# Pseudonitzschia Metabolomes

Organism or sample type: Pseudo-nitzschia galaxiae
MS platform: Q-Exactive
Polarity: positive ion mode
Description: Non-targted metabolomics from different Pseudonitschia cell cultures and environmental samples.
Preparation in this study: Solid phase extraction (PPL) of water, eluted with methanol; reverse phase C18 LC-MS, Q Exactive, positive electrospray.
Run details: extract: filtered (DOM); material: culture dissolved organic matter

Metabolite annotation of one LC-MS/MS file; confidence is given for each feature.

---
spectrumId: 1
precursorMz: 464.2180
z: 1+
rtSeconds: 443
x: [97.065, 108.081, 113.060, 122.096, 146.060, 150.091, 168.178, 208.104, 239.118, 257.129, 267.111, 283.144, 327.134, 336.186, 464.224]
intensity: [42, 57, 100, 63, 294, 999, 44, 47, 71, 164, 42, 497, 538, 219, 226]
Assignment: The ion is C26H30N3O5+. Class: Tetrapyrroles and derivatives. Estimated probability 0.98.
Peak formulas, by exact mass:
327.134 C18H19N2O4+
283.144 C17H19N2O2+
257.129 C15H17N2O2+
239.118 C15H15N2O+
150.091 C9H12NO+
146.060 C9H8NO+
122.096 C8H12N+
113.060 C6H9O2+
108.081 C7H10N+
97.065 C6H9O+

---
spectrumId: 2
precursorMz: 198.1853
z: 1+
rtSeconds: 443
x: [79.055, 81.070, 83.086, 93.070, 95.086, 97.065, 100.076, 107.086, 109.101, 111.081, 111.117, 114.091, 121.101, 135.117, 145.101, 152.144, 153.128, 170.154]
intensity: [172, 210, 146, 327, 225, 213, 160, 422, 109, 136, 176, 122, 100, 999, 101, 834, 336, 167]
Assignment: Ion C12H24NO+, likely [M+H]+ of C12H23NO; structure open. Estimated probability 0.93.
Peak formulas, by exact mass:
170.154 C10H20NO+
153.128 C10H17O+
152.144 C10H18N+
135.117 C10H15+
121.101 C9H13+
114.091 C6H12NO+
111.117 C8H15+
111.081 C7H11O+
109.101 C8H13+
107.086 C8H11+
100.076 C5H10NO+
97.065 C6H9O+
95.086 C7H11+
93.070 C7H9+
83.086 C6H11+
81.070 C6H9+
79.055 C6H7+

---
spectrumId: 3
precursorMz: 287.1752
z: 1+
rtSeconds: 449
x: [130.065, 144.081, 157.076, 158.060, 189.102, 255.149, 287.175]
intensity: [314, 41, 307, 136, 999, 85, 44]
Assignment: Best formula C17H22N2O2 as [M+H]+; not identified further.
Peak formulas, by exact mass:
287.175 C17H23N2O2+ precursor
255.149 C16H19N2O+
189.102 C11H13N2O+
158.060 C10H8NO+
157.076 C10H9N2+
144.081 C10H10N+
130.065 C9H8N+

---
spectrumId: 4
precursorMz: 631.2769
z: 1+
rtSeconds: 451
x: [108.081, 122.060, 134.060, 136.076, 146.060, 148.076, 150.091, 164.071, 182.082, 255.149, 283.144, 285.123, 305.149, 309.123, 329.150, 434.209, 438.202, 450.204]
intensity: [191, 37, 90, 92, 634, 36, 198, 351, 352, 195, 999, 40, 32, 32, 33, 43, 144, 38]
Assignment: Ion C34H39N4O8+, likely [M+H]+ of C34H38N4O8; structure open. Class: Tetrapyrroles and derivatives. Estimated probability 0.99.
Peak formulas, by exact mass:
438.202 C24H28N3O5+
434.209 C25H28N3O4+
285.123 C16H17N2O3+
283.144 C17H19N2O2+
255.149 C16H19N2O+
182.082 C9H12NO3+
164.071 C9H10NO2+
150.091 C9H12NO+
146.060 C9H8NO+
136.076 C8H10NO+
134.060 C8H8NO+
108.081 C7H10N+
Possible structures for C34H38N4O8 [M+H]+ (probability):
0.13 Brassica napus non-fluorescent chlorophyll catabolite 3, C=CC1=C(C)C(Cc2[nH]c(C3c4[nH]c(Cc5[nH]c(C=O)c(C)c5CCO)c(C)c4C(=O)C3C(=O)O)c(CCC(=O)O)c2C)NC1=O
0.11 CCc1c(Cc2[nH]c3c(c2C)C(=O)C(C(=O)O)C3c2[nH]c(CC3NC(=O)C(C4CO4)=C3C)c(C)c2CCC(=O)O)[nH]c(C=O)c1C (in silico)
0.76 none of these

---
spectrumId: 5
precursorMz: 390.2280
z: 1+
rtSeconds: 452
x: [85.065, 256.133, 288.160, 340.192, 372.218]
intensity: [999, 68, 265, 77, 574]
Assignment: The ion is C22H32NO5+. Estimated probability 1.00.
Peak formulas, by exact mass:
372.218 C22H30NO4+
340.192 C21H26NO3+
288.160 C17H22NO3+
256.133 C16H18NO2+
85.065 C5H9O+

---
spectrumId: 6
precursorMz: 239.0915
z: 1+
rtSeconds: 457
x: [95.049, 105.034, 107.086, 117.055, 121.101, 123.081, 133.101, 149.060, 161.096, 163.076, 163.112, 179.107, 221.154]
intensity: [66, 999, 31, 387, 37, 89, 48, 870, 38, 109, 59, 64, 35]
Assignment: Ion C12H15O5+, likely [M+H]+ of C12H14O5; structure open. Estimated probability 0.99.
Peak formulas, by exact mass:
163.076 C10H11O2+
149.060 C9H9O2+
133.101 C10H13+
123.081 C8H11O+
117.055 C5H9O3+
105.034 C7H5O+
95.049 C6H7O+

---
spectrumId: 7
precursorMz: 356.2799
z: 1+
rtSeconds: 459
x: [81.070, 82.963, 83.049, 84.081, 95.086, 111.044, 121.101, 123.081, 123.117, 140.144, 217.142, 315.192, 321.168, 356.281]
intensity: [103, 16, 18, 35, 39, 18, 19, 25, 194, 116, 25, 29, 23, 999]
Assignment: The ion is C20H38NO4+. Estimated probability 1.00.
Peak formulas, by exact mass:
356.281 C20H38NO4+ precursor
140.144 C9H18N+
123.117 C9H15+
123.081 C8H11O+
121.101 C9H13+
111.044 C6H7O2+
95.086 C7H11+
84.081 C5H10N+
83.049 C5H7O+
81.070 C6H9+

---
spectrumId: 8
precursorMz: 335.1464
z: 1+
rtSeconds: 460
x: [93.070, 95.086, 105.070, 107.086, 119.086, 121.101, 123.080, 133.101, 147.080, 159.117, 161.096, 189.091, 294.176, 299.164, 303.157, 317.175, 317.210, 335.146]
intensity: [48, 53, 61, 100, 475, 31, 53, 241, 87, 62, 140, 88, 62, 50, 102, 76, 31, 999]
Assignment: Ion C16H24NaO6+, likely [M+Na]+ of C16H24O6; structure open. Estimated probability 0.95.
Peak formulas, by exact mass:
335.146 C16H24NaO6+ precursor
189.091 C12H13O2+
161.096 C11H13O+
159.117 C12H15+
147.080 C10H11O+
133.101 C10H13+
123.080 C8H11O+
121.101 C9H13+
119.086 C9H11+
107.086 C8H11+
105.070 C8H9+
95.086 C7H11+
93.070 C7H9+
